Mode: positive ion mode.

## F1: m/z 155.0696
{41.0383 15 C3H5+ / 43.0181 36 C2H3O+ / 44.9960 6 / 45.0344 5 C2H5O+ / 53.0382 14 C4H5+ / 55.0542 11 C4H7+ / 57.0348 5 / 65.0379 5 C5H5+ / 67.0549 23 C5H7+ / 71.0487 11 C4H7O+ / 77.0389 10 C6H5+ / 78.9647 5 / 79.0542 33 C6H7+ / 81.0702 100 C6H9+ / 83.0488 5 C5H7O+ / 85.0644 47 C5H9O+ / 94.0398 4 / 109.0647 5 C7H9O+ / 140.0437 5}
Ion formula C8H11O3+; adduct and structure open. Retention time: 170 s.

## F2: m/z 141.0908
{43.0178 100 C2H3O+ / 45.0342 8 C2H5O+ / 53.0379 15 C4H5+ / 55.0621 15 / 64.9498 18 / 67.0533 21 C5H7+ / 77.0387 5 C6H5+}
C8H13O2+; most likely C8H12O2 as [M+H]+. No structure assigned. Retention time: 173 s.
Ranked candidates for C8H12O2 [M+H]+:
  Ethyl 2-methyl-3,4-pentadienoate, C=C=CC(C)C(=O)OCC: 0.35
  ethyl sorbate, CC=CC=CC(=O)OCC: 0.08
  something else: 0.57

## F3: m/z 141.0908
{43.0180 65 C2H3O+ / 55.0530 4 / 57.0332 16 C3H5O+ / 69.9503 5 / 81.0699 16 C6H9+ / 85.0645 100 C5H9O+ / 95.0850 82 C7H11+ / 97.0660 10 C6H9O+ / 113.0961 28 C7H13O+ / 123.0805 21 C8H11O+ / 141.0894 25}
Ion formula C8H13O2+; adduct and structure open. Retention time: 172 s.

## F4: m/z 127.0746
{40.9691 27 / 41.0378 100 C3H5+ / 43.0178 72 C2H3O+ / 53.0382 37 C4H5+ / 55.0552 6 C4H7+ / 55.9331 34 / 65.0388 23 C5H5+ / 66.0463 19 / 67.0537 15 C5H7+ / 69.0325 23 C4H5O+ / 77.0386 14 C6H5+ / 78.9830 8 / 79.0537 26 C6H7+}
Ion formula C7H11O2+; adduct and structure open. Retention time: 171 s.

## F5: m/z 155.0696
{43.0181 15 C2H3O+ / 55.0550 5 C4H7+ / 71.0500 11 C4H7O+ / 81.0702 65 C6H9+ / 83.0490 5 C5H7O+ / 85.0646 100 C5H9O+ / 109.0649 51 C7H9O+ / 127.0763 15 C7H11O2+ / 155.0690 6 C8H11O3+ precursor}
Ion formula C8H11O3+; adduct and structure open. Retention time: 170 s.

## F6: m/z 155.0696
{41.0380 74 C3H5+ / 43.0171 41 C2H3O+ / 45.0339 11 C2H5O+ / 51.0239 5 C4H3+ / 53.0385 100 C4H5+ / 65.0384 24 C5H5+ / 66.0465 17 / 67.0535 4 C5H7+ / 79.0542 27 C6H7+ / 81.0702 9 C6H9+ / 91.0529 16}
Ion formula C8H11O3+; adduct and structure open. Retention time: 170 s.

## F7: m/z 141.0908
{43.0180 23 C2H3O+ / 56.9642 8 / 67.0537 11 C5H7+ / 79.0538 5 C6H7+ / 81.0697 19 C6H9+ / 85.0644 100 C5H9O+ / 95.0854 27 C7H11+ / 97.9671 7 / 110.9724 5 / 123.0799 12 C8H11O+}
Ion formula C8H13O2+; adduct and structure open. Retention time: 173 s.

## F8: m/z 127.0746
{43.0179 18 C2H3O+ / 53.0378 6 C4H5+ / 54.9989 5 / 55.0167 7 / 55.0533 5 C4H7+ / 55.9332 11 / 56.9640 27 / 57.9333 5 / 67.0549 10 C5H7+ / 71.0472 5 / 81.0702 44 C6H9+ / 85.0643 100 C5H9O+ / 109.0646 11 C7H9O+ / 127.0775 6}
C7H11O2+; most likely C7H10O2 as [M+H]+. No structure assigned. Retention time: 171 s.

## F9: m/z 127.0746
{43.0183 16 C2H3O+ / 55.0018 12 / 79.0542 12 C6H7+ / 81.0702 26 C6H9+ / 85.0648 100 C5H9O+ / 109.0649 30 C7H9O+ / 127.0773 7}
Ion formula C7H11O2+; adduct and structure open. Retention time: 169 s.

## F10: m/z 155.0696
{43.0180 12 C2H3O+ / 67.0547 8 C5H7+ / 71.0484 14 C4H7O+ / 79.0537 6 C6H7+ / 81.0702 100 C6H9+ / 85.0647 84 C5H9O+ / 109.0647 73 C7H9O+ / 113.0598 6 C6H9O2+ / 127.0748 34 C7H11O2+ / 137.0005 8 / 155.0724 21}
Ion formula C8H11O3+; adduct and structure open. Retention time: 171 s.

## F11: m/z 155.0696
{41.0379 100 C3H5+ / 43.0181 49 C2H3O+ / 52.9479 4 / 53.0380 70 C4H5+ / 55.0168 7 / 55.0527 17 / 65.0390 17 C5H5+ / 66.0462 7 / 72.9383 11 / 77.0388 70 C6H5+ / 79.0541 41 C6H7+ / 81.0694 12 C6H9+}
Ion formula C8H11O3+; adduct and structure open. Retention time: 169 s.

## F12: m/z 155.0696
{41.0378 18 C3H5+ / 43.0178 16 C2H3O+ / 43.0544 9 C3H7+ / 67.0549 19 C5H7+ / 69.0325 6 C4H5O+ / 71.0473 4 / 72.9367 6 / 78.9646 6 / 79.0537 29 C6H7+ / 81.0701 100 C6H9+ / 85.0641 19 C5H9O+ / 92.9462 7 / 95.0498 7 C6H7O+ / 109.0649 9 C7H9O+ / 120.9735 4}
Ion formula C8H11O3+; adduct and structure open. Retention time: 171 s.

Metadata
Organism or sample type: Penicillium atrosanguineum
Acquired on: 6545 Q-TOF LC/MS
Preparation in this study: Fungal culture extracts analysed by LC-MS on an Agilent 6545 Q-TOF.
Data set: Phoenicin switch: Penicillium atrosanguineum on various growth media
